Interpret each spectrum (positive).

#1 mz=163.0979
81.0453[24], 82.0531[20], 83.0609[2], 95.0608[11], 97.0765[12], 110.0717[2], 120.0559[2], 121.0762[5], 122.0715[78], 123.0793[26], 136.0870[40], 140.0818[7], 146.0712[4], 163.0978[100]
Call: Composition C8H11N4+; not identified further. Observed at 432 s.
Peak assignments: 81.0453 = C4H5N2+ loss of C4H6N2; 95.0608 = C5H7N2+ loss of C3H4N2; 97.0765 = C5H9N2+ loss of C3H2N2; 121.0762 = C7H9N2+ loss of CH2N2; 122.0715 = C6H8N3+ loss of C2H3N; 123.0793 = C6H9N3+•; 136.0870 = C7H10N3+ loss of HCN; 146.0712 = C8H8N3+ loss of NH3; 163.0978 = precursor

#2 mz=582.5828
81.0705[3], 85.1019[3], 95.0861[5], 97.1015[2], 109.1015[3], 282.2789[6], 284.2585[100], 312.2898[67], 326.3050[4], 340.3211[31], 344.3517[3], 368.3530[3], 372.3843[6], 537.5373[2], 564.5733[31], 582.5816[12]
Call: Ion C37H76NO3+, likely [M+H]+ of C37H75NO3; structure open. Observed at 445 s.
Peak assignments: 95.0861 = C7H11+; 284.2585 = C17H34NO2+; 312.2898 = C19H38NO2+; 340.3211 = C21H42NO2+; 372.3843 = C23H50NO2+; 564.5733 = C37H74NO2+ loss of H2O; 582.5816 = precursor

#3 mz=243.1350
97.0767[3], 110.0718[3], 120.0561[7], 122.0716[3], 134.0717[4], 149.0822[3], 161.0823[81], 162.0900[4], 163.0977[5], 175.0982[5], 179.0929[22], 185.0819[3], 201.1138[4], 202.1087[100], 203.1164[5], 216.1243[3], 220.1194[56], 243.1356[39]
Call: Composition C12H15N6+; not identified further. This ion alone may not settle the call. Observed at 449 s.
Peak assignments: 120.0561 = C6H6N3+ loss of C6H9N3; 161.0823 = C8H9N4+ loss of C4H6N2; 163.0977 = C8H11N4+ loss of C4H4N2; 175.0982 = C9H11N4+ loss of C3H4N2; 201.1138 = C11H13N4+ loss of CH2N2; 202.1087 = C10H12N5+ loss of C2H3N; 243.1356 = precursor

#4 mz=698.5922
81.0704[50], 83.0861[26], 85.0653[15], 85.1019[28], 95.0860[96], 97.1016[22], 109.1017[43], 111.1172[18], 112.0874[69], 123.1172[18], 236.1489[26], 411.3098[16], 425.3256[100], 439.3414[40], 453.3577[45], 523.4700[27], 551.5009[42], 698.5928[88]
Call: Lipid: DGTS 31:0 (C41H79NO7, [M+H]+). Sum composition; the individual chains are not resolved. Observed at 433 s.
Peak assignments: 81.0704 = C6H9+; 83.0861 = C6H11+; 85.0653 = C5H9O+; 85.1019 = C6H13+; 95.0860 = C7H11+; 97.1016 = C7H13+; 109.1017 = C8H13+; 111.1172 = C8H15+; 123.1172 = C9H15+; 453.3577 = C27H49O5+; 698.5928 = precursor

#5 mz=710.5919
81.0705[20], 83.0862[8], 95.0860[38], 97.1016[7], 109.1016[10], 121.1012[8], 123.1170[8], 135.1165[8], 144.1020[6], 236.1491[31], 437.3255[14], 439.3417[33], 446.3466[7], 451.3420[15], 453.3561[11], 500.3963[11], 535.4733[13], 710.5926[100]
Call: [M+H]+ of DGTS 32:1, C42H79NO7 (rule-based lipid annotation). Observed at 427 s.
Peak assignments: 81.0705 = C6H9+; 83.0862 = C6H11+; 95.0860 = C7H11+; 97.1016 = C7H13+; 109.1016 = C8H13+; 121.1012 = C9H13+; 123.1170 = C9H15+; 135.1165 = C10H15+; 144.1020 = C7H14NO2+; 451.3420 = C27H47O5+; 500.3963 = C28H54NO6+; 535.4733 = C34H63O4+ loss of C8H17NO3; 710.5926 = precursor

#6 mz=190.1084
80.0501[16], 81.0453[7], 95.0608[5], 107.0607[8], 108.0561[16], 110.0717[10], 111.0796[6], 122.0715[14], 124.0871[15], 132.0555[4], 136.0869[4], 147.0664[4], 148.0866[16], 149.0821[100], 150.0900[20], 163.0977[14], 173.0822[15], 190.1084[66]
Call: Composition C9H12N5+; not identified further. Observed at 430 s.
Peak assignments: 80.0501 = C5H6N+ loss of C4H6N4; 81.0453 = C4H5N2+ loss of C5H7N3; 95.0608 = C5H7N2+ loss of C4H5N3; 107.0607 = C6H7N2+ loss of C3H5N3; 108.0561 = C5H6N3+ loss of C4H6N2; 110.0717 = C5H8N3+ loss of C4H4N2; 122.0715 = C6H8N3+ loss of C3H4N2; 124.0871 = C6H10N3+ loss of C3H2N2; 136.0869 = C7H10N3+ loss of C2H2N2; 148.0866 = C8H10N3+ loss of CH2N2; 149.0821 = C7H9N4+ loss of C2H3N; 150.0900 = C7H10N4+•; 163.0977 = C8H11N4+ loss of HCN; 173.0822 = C9H9N4+ loss of NH3; 190.1084 = precursor

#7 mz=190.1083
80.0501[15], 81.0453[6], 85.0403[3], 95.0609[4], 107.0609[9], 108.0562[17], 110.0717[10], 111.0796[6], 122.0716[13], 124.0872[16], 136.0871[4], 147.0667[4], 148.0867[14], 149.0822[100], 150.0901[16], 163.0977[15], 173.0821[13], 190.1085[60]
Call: Composition C9H12N5+; not identified further. Observed at 448 s.
Peak assignments: 80.0501 = C5H6N+ loss of C4H6N4; 81.0453 = C4H5N2+ loss of C5H7N3; 107.0609 = C6H7N2+ loss of C3H5N3; 108.0562 = C5H6N3+ loss of C4H6N2; 110.0717 = C5H8N3+ loss of C4H4N2; 122.0716 = C6H8N3+ loss of C3H4N2; 124.0872 = C6H10N3+ loss of C3H2N2; 148.0867 = C8H10N3+ loss of CH2N2; 149.0822 = C7H9N4+ loss of C2H3N; 150.0901 = C7H10N4+•; 163.0977 = C8H11N4+ loss of HCN; 173.0821 = C9H9N4+ loss of NH3; 190.1085 = precursor

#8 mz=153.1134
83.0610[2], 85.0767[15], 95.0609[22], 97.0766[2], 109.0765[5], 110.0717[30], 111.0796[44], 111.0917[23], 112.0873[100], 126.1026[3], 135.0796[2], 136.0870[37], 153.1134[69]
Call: Composition C7H13N4+; not identified further. Observed at 450 s.
Peak assignments: 85.0767 = C4H9N2+ loss of C3H4N2; 95.0609 = C5H7N2+ loss of C2H6N2; 109.0765 = C6H9N2+ loss of CH4N2; 110.0717 = C5H8N3+ loss of C2H5N; 111.0917 = C6H11N2+ loss of CH2N2; 112.0873 = C5H10N3+ loss of C2H3N; 136.0870 = C7H10N3+ loss of NH3; 153.1134 = precursor

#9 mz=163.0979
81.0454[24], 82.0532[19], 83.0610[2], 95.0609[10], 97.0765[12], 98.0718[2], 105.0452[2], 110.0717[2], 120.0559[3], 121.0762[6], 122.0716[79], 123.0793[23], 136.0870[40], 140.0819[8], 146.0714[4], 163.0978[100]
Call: Composition C8H11N4+; not identified further. Observed at 444 s.
Peak assignments: 81.0454 = C4H5N2+ loss of C4H6N2; 95.0609 = C5H7N2+ loss of C3H4N2; 97.0765 = C5H9N2+ loss of C3H2N2; 121.0762 = C7H9N2+ loss of CH2N2; 122.0716 = C6H8N3+ loss of C2H3N; 123.0793 = C6H9N3+•; 136.0870 = C7H10N3+ loss of HCN; 146.0714 = C8H8N3+ loss of NH3; 163.0978 = precursor

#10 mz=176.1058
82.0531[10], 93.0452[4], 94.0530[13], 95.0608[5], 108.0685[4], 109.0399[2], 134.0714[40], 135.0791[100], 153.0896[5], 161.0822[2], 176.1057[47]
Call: Unassigned. Observed at 447 s.

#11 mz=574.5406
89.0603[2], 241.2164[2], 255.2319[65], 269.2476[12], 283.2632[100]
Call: Ion C34H72NO5+, likely [M+NH4]+ of C34H68O5; structure open. Class: Fatty Acyls. Observed at 449 s.
Peak assignments: 255.2319 = C16H31O2+; 269.2476 = C17H33O2+; 283.2632 = C18H35O2+
Structure candidates for C34H68O5 [M+NH4]+, most likely first: 22% 2-[2-(2-tetradecoxyethoxy)ethoxy]ethyl tetradecanoate, CCCCCCCCCCCCCCOCCOCCOCCOC(=O)CCCCCCCCCCCCC; 13% 2-[2-(2-dodecoxyethoxy)ethoxy]ethyl hexadecanoate, CCCCCCCCCCCCCCCC(=O)OCCOCCOCCOCCCCCCCCCCCC; 9% CCCCCCCCCCCCCCCCCCCCCCCCCCCC(=O)OCCOCCOCCO (in silico); 56% other

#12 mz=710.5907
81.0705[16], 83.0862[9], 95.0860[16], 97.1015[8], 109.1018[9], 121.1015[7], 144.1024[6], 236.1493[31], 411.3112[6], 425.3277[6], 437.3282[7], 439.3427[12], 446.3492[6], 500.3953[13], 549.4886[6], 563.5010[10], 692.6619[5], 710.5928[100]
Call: [M+H]+ of DGTS 32:1, C42H79NO7 (rule-based lipid annotation). Sum composition; the individual chains are not resolved. Observed at 443 s.
Peak assignments: 81.0705 = C6H9+; 83.0862 = C6H11+; 95.0860 = C7H11+; 97.1015 = C7H13+; 109.1018 = C8H13+; 121.1015 = C9H13+; 144.1024 = C7H14NO2+; 236.1493 = C10H22NO5+; 411.3112 = C24H43O5+; 425.3277 = C25H45O5+; 437.3282 = C26H45O5+; 439.3427 = C26H47O5+; 446.3492 = C24H48NO6+; 500.3953 = C28H54NO6+; 549.4886 = C35H65O4+ loss of C7H15NO3; 710.5928 = precursor

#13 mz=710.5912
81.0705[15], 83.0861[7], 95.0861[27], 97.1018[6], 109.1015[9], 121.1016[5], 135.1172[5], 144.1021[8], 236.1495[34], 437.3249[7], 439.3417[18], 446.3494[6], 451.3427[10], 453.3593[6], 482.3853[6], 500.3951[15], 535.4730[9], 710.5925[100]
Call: [M+H]+ of DGTS 32:1, C42H79NO7 (rule-based lipid annotation). Only the total of carbons and double bonds is known. Observed at 425 s.
Peak assignments: 81.0705 = C6H9+; 83.0861 = C6H11+; 95.0861 = C7H11+; 97.1018 = C7H13+; 109.1015 = C8H13+; 121.1016 = C9H13+; 135.1172 = C10H15+; 144.1021 = C7H14NO2+; 236.1495 = C10H22NO5+; 439.3417 = C26H47O5+; 446.3494 = C24H48NO6+; 451.3427 = C27H47O5+; 453.3593 = C27H49O5+; 482.3853 = C28H52NO5+; 500.3951 = C28H54NO6+; 535.4730 = C34H63O4+ loss of C8H17NO3; 710.5925 = precursor

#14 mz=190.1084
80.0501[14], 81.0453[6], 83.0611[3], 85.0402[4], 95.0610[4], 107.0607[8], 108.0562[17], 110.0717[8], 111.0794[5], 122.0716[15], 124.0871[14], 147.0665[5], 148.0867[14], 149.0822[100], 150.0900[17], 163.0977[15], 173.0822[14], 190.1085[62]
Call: Composition C9H12N5+; not identified further. Observed at 436 s.
Peak assignments: 80.0501 = C5H6N+ loss of C4H6N4; 81.0453 = C4H5N2+ loss of C5H7N3; 107.0607 = C6H7N2+ loss of C3H5N3; 108.0562 = C5H6N3+ loss of C4H6N2; 110.0717 = C5H8N3+ loss of C4H4N2; 122.0716 = C6H8N3+ loss of C3H4N2; 124.0871 = C6H10N3+ loss of C3H2N2; 147.0665 = C7H7N4+ loss of C2H5N; 148.0867 = C8H10N3+ loss of CH2N2; 149.0822 = C7H9N4+ loss of C2H3N; 150.0900 = C7H10N4+•; 163.0977 = C8H11N4+ loss of HCN; 173.0822 = C9H9N4+ loss of NH3; 190.1085 = precursor

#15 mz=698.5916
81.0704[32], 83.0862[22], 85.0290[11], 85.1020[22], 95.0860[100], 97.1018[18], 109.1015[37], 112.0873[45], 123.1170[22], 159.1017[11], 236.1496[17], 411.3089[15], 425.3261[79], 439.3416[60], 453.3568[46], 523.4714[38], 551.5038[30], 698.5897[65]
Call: Lipid: DGTS 31:0 (C41H79NO7, [M+H]+). Sum composition; the individual chains are not resolved. Observed at 439 s.
Peak assignments: 81.0704 = C6H9+; 83.0862 = C6H11+; 85.0290 = C4H5O2+; 85.1020 = C6H13+; 95.0860 = C7H11+; 97.1018 = C7H13+; 109.1015 = C8H13+; 123.1170 = C9H15+; 159.1017 = C8H15O3+; 236.1496 = C10H22NO5+; 425.3261 = C25H45O5+; 551.5038 = C35H67O4+ loss of C6H13NO3; 698.5897 = precursor

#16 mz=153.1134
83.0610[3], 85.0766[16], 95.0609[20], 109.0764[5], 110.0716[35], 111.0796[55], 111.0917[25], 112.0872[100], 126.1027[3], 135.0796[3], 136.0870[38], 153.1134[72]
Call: Composition C7H13N4+; not identified further. Observed at 435 s.
Peak assignments: 85.0766 = C4H9N2+ loss of C3H4N2; 95.0609 = C5H7N2+ loss of C2H6N2; 109.0764 = C6H9N2+ loss of CH4N2; 110.0716 = C5H8N3+ loss of C2H5N; 111.0917 = C6H11N2+ loss of CH2N2; 112.0872 = C5H10N3+ loss of C2H3N; 136.0870 = C7H10N3+ loss of NH3; 153.1134 = precursor

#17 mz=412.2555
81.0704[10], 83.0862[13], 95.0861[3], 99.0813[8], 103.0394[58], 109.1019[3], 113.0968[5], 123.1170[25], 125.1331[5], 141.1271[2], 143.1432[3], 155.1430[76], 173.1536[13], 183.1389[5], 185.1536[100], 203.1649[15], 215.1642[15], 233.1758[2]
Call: Ion C18H38NO9+, likely [M+NH4]+ of C18H34O9; structure open. Observed at 428 s.
Peak assignments: 81.0704 = C6H9+; 83.0862 = C6H11+; 99.0813 = C6H11O+; 103.0394 = C4H7O3+; 113.0968 = C7H13O+; 123.1170 = C9H15+; 125.1331 = C9H17+; 155.1430 = C10H19O+; 173.1536 = C10H21O2+; 183.1389 = C11H19O2+; 185.1536 = C11H21O2+; 203.1649 = C11H23O3+; 215.1642 = C12H23O3+ loss of C6H15NO6

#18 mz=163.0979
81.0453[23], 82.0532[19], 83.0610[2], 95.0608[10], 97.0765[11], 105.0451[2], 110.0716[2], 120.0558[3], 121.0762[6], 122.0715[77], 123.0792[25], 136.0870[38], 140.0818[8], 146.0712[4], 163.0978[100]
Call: Composition C8H11N4+; not identified further. Observed at 426 s.
Peak assignments: 81.0453 = C4H5N2+ loss of C4H6N2; 95.0608 = C5H7N2+ loss of C3H4N2; 97.0765 = C5H9N2+ loss of C3H2N2; 121.0762 = C7H9N2+ loss of CH2N2; 122.0715 = C6H8N3+ loss of C2H3N; 123.0792 = C6H9N3+•; 136.0870 = C7H10N3+ loss of HCN; 146.0712 = C8H8N3+ loss of NH3; 163.0978 = precursor

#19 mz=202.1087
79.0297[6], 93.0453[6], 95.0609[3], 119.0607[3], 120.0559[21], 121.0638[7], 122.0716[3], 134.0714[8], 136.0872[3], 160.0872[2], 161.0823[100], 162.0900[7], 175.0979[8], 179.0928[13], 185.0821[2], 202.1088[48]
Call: Composition C10H12N5+; not identified further. Observed at 437 s.
Peak assignments: 79.0297 = C4H3N2+ loss of C6H9N3; 93.0453 = C5H5N2+ loss of C5H7N3; 120.0559 = C6H6N3+ loss of C4H6N2; 134.0714 = C7H8N3+ loss of C3H4N2; 161.0823 = C8H9N4+ loss of C2H3N; 175.0979 = C9H11N4+ loss of HCN; 202.1088 = precursor

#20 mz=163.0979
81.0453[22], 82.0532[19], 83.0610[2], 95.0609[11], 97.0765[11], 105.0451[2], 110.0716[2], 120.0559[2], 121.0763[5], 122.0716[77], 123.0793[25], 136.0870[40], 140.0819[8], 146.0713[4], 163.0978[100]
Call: Composition C8H11N4+; not identified further. Observed at 438 s.
Peak assignments: 81.0453 = C4H5N2+ loss of C4H6N2; 95.0609 = C5H7N2+ loss of C3H4N2; 97.0765 = C5H9N2+ loss of C3H2N2; 121.0763 = C7H9N2+ loss of CH2N2; 122.0716 = C6H8N3+ loss of C2H3N; 123.0793 = C6H9N3+•; 136.0870 = C7H10N3+ loss of HCN; 146.0713 = C8H8N3+ loss of NH3; 163.0978 = precursor

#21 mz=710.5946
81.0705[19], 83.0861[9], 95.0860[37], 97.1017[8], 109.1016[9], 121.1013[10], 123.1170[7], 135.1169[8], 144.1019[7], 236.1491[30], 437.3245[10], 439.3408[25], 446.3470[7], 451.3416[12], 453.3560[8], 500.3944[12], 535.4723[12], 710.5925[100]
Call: Fragments are those of a DGTS or DGTA betaine lipid. Mass fits DGTS 32:1, C42H79NO7, as [M+H]+. Observed at 427 s.
Peak assignments: 81.0705 = C6H9+; 83.0861 = C6H11+; 95.0860 = C7H11+; 97.1017 = C7H13+; 109.1016 = C8H13+; 121.1013 = C9H13+; 123.1170 = C9H15+; 135.1169 = C10H15+; 144.1019 = C7H14NO2+; 535.4723 = C34H63O4+ loss of C8H17NO3; 710.5925 = precursor

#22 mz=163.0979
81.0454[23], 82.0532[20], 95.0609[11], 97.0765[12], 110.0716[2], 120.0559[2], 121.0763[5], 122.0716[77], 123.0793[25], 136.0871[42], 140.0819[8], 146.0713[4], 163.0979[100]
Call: Composition C8H11N4+; not identified further. Observed at 450 s.
Peak assignments: 81.0454 = C4H5N2+ loss of C4H6N2; 95.0609 = C5H7N2+ loss of C3H4N2; 97.0765 = C5H9N2+ loss of C3H2N2; 121.0763 = C7H9N2+ loss of CH2N2; 122.0716 = C6H8N3+ loss of C2H3N; 123.0793 = C6H9N3+•; 136.0871 = C7H10N3+ loss of HCN; 146.0713 = C8H8N3+ loss of NH3; 163.0979 = precursor

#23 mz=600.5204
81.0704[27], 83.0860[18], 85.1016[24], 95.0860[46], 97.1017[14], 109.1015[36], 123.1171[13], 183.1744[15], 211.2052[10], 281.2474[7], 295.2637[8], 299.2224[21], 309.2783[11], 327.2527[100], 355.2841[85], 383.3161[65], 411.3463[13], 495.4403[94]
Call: triacylglycerol; TG 32:0; C35H66O6; [M+NH4]+. Observed at 436 s.
Peak assignments: 81.0704 = C6H9+; 83.0860 = C6H11+; 85.1016 = C6H13+; 95.0860 = C7H11+; 97.1017 = C7H13+; 109.1015 = C8H13+; 123.1171 = C9H15+; 183.1744 = C12H23O+; 295.2637 = C19H35O2+; 299.2224 = C17H31O4+; 383.3161 = C23H43O4+

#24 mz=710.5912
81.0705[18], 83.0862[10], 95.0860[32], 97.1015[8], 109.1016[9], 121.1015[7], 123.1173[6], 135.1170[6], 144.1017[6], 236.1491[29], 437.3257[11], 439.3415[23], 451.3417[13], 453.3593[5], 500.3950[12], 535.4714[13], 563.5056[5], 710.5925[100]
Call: Level 3: DGTS 32:1 | C42H79NO7 | [M+H]+. Only the total of carbons and double bonds is known. Observed at 434 s.
Peak assignments: 81.0705 = C6H9+; 83.0862 = C6H11+; 95.0860 = C7H11+; 97.1015 = C7H13+; 109.1016 = C8H13+; 121.1015 = C9H13+; 123.1173 = C9H15+; 135.1170 = C10H15+; 144.1017 = C7H14NO2+; 451.3417 = C27H47O5+; 453.3593 = C27H49O5+; 500.3950 = C28H54NO6+; 563.5056 = C36H67O4+ loss of C6H13NO3; 710.5925 = precursor

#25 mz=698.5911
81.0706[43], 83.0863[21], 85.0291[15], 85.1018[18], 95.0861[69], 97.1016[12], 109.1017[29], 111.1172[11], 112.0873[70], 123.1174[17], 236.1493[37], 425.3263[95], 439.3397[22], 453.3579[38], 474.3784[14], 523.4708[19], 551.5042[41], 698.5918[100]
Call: [M+H]+ of DGTS 31:0, C41H79NO7 (rule-based lipid annotation). Observed at 425 s.
Peak assignments: 81.0706 = C6H9+; 83.0863 = C6H11+; 85.0291 = C4H5O2+; 85.1018 = C6H13+; 95.0861 = C7H11+; 97.1016 = C7H13+; 109.1017 = C8H13+; 111.1172 = C8H15+; 123.1174 = C9H15+; 236.1493 = C10H22NO5+; 425.3263 = C25H45O5+; 453.3579 = C27H49O5+; 551.5042 = C35H67O4+ loss of C6H13NO3; 698.5918 = precursor

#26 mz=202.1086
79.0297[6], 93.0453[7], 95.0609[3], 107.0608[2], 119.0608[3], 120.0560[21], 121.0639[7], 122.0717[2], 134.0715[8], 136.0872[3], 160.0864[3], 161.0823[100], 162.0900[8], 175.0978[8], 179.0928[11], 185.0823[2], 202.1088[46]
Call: Composition C10H12N5+; not identified further. Observed at 443 s.
Peak assignments: 79.0297 = C4H3N2+ loss of C6H9N3; 93.0453 = C5H5N2+ loss of C5H7N3; 120.0560 = C6H6N3+ loss of C4H6N2; 134.0715 = C7H8N3+ loss of C3H4N2; 161.0823 = C8H9N4+ loss of C2H3N; 175.0978 = C9H11N4+ loss of HCN; 202.1088 = precursor

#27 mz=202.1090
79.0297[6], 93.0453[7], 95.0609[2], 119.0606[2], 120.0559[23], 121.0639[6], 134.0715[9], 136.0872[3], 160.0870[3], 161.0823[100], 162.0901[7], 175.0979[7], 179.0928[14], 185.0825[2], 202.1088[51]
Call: Composition C10H12N5+; not identified further. Observed at 431 s.
Peak assignments: 79.0297 = C4H3N2+ loss of C6H9N3; 93.0453 = C5H5N2+ loss of C5H7N3; 120.0559 = C6H6N3+ loss of C4H6N2; 134.0715 = C7H8N3+ loss of C3H4N2; 161.0823 = C8H9N4+ loss of C2H3N; 175.0979 = C9H11N4+ loss of HCN; 202.1088 = precursor

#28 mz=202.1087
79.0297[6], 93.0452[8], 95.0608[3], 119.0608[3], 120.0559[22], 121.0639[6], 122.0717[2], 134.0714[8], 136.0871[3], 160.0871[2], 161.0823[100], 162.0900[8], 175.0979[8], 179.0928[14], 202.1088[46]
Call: Composition C10H12N5+; not identified further. Observed at 449 s.
Peak assignments: 79.0297 = C4H3N2+ loss of C6H9N3; 93.0452 = C5H5N2+ loss of C5H7N3; 120.0559 = C6H6N3+ loss of C4H6N2; 134.0714 = C7H8N3+ loss of C3H4N2; 161.0823 = C8H9N4+ loss of C2H3N; 175.0979 = C9H11N4+ loss of HCN; 202.1088 = precursor

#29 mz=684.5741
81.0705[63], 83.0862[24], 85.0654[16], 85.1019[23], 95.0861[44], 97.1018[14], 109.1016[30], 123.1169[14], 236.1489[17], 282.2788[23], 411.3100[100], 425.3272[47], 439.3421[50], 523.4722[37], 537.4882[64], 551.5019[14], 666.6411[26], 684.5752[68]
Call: Lipid: DGTS 30:0 (C40H77NO7, [M+H]+). Observed at 445 s.
Peak assignments: 81.0705 = C6H9+; 83.0862 = C6H11+; 85.0654 = C5H9O+; 85.1019 = C6H13+; 95.0861 = C7H11+; 97.1018 = C7H13+; 109.1016 = C8H13+; 123.1169 = C9H15+; 425.3272 = C25H45O5+; 439.3421 = C26H47O5+; 523.4722 = C33H63O4+ loss of C7H15NO3; 537.4882 = C34H65O4+ loss of C6H13NO3; 684.5752 = precursor
